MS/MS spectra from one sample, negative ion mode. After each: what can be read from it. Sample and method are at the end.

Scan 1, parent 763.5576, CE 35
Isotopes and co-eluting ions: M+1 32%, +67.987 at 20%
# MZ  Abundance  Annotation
107.038  6
124.849  7
136.944  6
143.090  6
168.113  8
170.968  7  C2H4O7P-
176.938  6
280.702  8
322.257  8  C16H36NO5-
341.423  8
368.711  8
460.391  10  C26H55NO3P-
474.405  15  C27H57NO3P-
492.415  19  C27H59NO4P-
522.425  14  C28H61NO5P-
576.128  8
618.539  8
627.518  32
650.754  8
703.538  61  C38H76N2O7P- (loss of C2H4O2)
717.555  100  C39H78N2O7P- (loss of CH2O2)
Assignment: Composition C40H80N2O9P-; not identified further. Estimated probability 0.95. Elutes at 285 s.

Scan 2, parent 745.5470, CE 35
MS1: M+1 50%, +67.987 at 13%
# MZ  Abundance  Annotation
168.042  18  C4H11NO4P-
685.526  100  C38H74N2O6P- (loss of C2H4O2)
Assignment: Level 3: SM 34:2;O2 | C39H77N2O6P | [M+HCOO]-. Sum composition; the individual chains are not resolved. Elutes at 328 s.

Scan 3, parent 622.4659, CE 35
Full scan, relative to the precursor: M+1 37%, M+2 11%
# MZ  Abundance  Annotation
100.040  6  C4H6NO2-
327.901  4
455.387  10  C31H51O2-
558.450  9  C35H60NO4- (loss of CH2O2 + H2O)
576.461  100  C35H62NO5- (loss of CH2O2)
Assignment: Composition C36H64NO7-; not identified further. Estimated probability 0.99. Elutes at 336 s.

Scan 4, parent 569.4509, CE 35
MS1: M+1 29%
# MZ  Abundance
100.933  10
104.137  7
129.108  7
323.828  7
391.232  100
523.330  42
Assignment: Not annotated. Elutes at 347 s.

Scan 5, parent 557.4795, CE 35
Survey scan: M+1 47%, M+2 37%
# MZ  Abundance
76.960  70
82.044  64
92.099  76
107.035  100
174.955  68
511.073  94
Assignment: Unassigned. Elutes at 342 s.

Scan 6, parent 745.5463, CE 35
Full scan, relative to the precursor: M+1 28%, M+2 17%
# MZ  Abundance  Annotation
168.042  18  C4H11NO4P-
199.093  5
224.106  5
304.299  6  C21H38N-
444.129  6
586.683  5
685.526  100  C38H74N2O6P- (loss of C2H4O2)
699.474  9
Assignment: [M+HCOO]- of SM 34:2;O2, C39H77N2O6P (rule-based lipid annotation). Elutes at 337 s.

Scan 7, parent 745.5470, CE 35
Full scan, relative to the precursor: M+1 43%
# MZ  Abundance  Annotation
168.042  15  C4H11NO4P-
217.948  5
346.924  5
386.435  5
421.142  4
685.526  100  C38H74N2O6P- (loss of C2H4O2)
699.475  7
Assignment: sphingomyelin; SM 34:2;O2; C39H77N2O6P; [M+HCOO]-. Sum composition; the individual chains are not resolved. Elutes at 334 s.

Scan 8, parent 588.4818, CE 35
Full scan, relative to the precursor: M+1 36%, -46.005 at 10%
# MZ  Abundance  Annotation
197.190  8  C13H25O-
243.195  15  C14H27O3-
255.231  5  C16H31O2-
286.237  10  C16H32NO3-
298.237  7  C17H32NO3-
542.477  100  C32H64NO5- (loss of CH2O2)
Assignment: Composition C33H66NO7-; not identified further. Likely class: Sphingolipids. Estimated probability 1.00. Elutes at 340 s.

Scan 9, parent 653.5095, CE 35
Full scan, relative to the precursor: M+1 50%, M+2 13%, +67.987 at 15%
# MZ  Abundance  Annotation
241.216  20  C15H29O2-
349.285  16  C21H37N2O2-
381.275  57  C21H37N2O4-
411.284  32  C22H39N2O5-
540.098  10
653.508  100  precursor
Assignment: Composition C37H69N2O7-; not identified further. Likely class: Carboxylic acids and derivatives. Estimated probability 0.99. Elutes at 298 s.

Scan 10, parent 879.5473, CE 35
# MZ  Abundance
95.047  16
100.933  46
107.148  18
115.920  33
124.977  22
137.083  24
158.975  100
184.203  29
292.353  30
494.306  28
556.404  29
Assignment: No annotation. Elutes at 347 s.

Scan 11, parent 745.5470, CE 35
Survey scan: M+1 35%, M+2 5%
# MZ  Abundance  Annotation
168.042  14  C4H11NO4P-
506.431  5  C28H61NO4P-
685.526  100  C38H74N2O6P- (loss of C2H4O2)
Assignment: Fragments are those of a sphingomyelin. Mass fits SM 34:2;O2, C39H77N2O6P, as [M+HCOO]-. Elutes at 331 s.

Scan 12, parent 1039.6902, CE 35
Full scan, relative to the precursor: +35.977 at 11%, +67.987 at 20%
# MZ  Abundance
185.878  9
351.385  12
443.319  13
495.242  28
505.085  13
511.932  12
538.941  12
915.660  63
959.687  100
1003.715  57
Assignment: Unassigned. Elutes at 316 s.

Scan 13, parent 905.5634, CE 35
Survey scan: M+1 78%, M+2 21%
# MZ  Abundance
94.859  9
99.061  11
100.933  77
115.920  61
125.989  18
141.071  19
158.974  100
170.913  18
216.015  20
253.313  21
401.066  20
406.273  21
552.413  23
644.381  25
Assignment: Unassigned. Elutes at 347 s.

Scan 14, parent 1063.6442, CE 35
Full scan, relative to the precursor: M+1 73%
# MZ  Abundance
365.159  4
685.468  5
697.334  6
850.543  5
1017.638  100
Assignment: No confident match or formula. Elutes at 299 s.

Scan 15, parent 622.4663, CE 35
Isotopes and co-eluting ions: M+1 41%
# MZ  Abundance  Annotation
455.386  8  C31H51O2-
467.387  4
558.451  9  C35H60NO4- (loss of CH2O2 + H2O)
576.461  100  C35H62NO5- (loss of CH2O2)
Assignment: Composition C36H64NO7-; not identified further. Estimated probability 0.99. Elutes at 332 s.

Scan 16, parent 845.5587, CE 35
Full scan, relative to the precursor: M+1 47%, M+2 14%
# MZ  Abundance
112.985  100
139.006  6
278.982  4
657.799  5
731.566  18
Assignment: Unassigned. Elutes at 313 s.

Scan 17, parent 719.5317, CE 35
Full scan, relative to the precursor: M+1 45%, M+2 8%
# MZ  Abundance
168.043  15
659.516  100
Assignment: [M+HCOO]- of SM 32:1;O2, C37H75N2O6P (rule-based lipid annotation). Elutes at 322 s.

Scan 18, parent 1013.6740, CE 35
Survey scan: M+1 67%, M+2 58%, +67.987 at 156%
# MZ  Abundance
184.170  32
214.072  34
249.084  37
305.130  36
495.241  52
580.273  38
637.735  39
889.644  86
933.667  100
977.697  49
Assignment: No confident match or formula. Elutes at 322 s.

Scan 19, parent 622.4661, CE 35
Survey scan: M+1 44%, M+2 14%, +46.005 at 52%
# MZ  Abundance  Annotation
86.866  6
100.040  7  C4H6NO2-
285.947  7
416.505  7
426.304  7
455.387  9  C31H51O2-
467.387  15
468.492  6
576.461  100  C35H62NO5- (loss of CH2O2)
591.806  7
Assignment: Composition C36H64NO7-; not identified further. Estimated probability 0.99. Elutes at 342 s.

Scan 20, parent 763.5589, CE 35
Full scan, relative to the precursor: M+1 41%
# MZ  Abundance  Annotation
106.849  6
107.032  6
107.080  5
128.832  7
290.276  10
366.956  11
474.404  12  C27H57NO3P-
492.416  14  C27H59NO4P-
616.743  10
627.518  46
676.209  11
703.537  59  C38H76N2O7P- (loss of C2H4O2)
717.108  11
717.556  100  C39H78N2O7P- (loss of CH2O2)
Assignment: Composition C40H80N2O9P-; not identified further. Estimated probability 0.95. Elutes at 288 s.

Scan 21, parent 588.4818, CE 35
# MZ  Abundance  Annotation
112.985  12
168.953  4
197.190  10  C13H25O-
232.741  5
243.195  11  C14H27O3-
248.898  6
267.231  6  C17H31O2-
286.237  6  C16H32NO3-
298.238  6  C17H32NO3-
353.040  5
384.875  7
536.773  5
542.477  100  C32H64NO5- (loss of CH2O2)
581.685  5
Assignment: Composition C33H66NO7-; not identified further. Likely class: Sphingolipids. Estimated probability 1.00. Elutes at 347 s.

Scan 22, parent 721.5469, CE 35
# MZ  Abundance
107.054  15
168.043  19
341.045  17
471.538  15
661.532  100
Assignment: sphingomyelin; SM 32:0;O2; C37H77N2O6P; [M+HCOO]-. Elutes at 346 s.

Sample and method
Organism or sample type: Homo sapiens
MS platform: Obitrap ID-X Tribrid
Time: 834 days post-mortem
Clinical group: deceased body donor
Method: HILIC, negative ESI, metabolomics
Decomposition stage: Skeletonised
Material: tibial bone
Data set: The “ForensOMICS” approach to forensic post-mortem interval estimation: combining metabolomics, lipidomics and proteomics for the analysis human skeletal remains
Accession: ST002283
